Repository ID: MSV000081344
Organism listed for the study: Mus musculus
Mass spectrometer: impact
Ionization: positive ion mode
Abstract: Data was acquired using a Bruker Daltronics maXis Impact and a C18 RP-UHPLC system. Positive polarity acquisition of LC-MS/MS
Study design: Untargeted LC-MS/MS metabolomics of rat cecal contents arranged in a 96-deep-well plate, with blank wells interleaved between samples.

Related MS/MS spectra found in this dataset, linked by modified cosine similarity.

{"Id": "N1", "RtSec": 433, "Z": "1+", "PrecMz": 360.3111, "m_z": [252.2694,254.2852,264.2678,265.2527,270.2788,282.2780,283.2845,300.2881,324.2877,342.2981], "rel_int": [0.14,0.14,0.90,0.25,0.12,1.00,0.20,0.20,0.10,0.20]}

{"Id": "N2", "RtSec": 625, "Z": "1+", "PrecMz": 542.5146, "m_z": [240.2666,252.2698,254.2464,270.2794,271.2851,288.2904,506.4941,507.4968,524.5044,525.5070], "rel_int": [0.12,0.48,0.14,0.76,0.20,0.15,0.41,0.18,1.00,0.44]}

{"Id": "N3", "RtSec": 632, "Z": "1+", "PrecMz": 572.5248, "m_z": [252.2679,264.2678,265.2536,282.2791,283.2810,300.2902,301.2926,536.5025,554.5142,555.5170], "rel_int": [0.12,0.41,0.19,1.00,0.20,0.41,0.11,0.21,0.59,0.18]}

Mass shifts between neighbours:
N3 = N1 +C14H28O (212.2138)
N3 = N2 +CH2O (30.0103)

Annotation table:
N3: C34H70NO5+; most likely C34H69NO5 as [M+H]+. No structure assigned. Estimated probability 0.99.
N1: Level 3: C20H41NO4 | [M+H]+ | Cer 20:0;O3 or isomer. Sum composition; the individual chains are not resolved.
N2: C33H68NO4+; most likely C33H67NO4 as [M+H]+. No structure assigned.
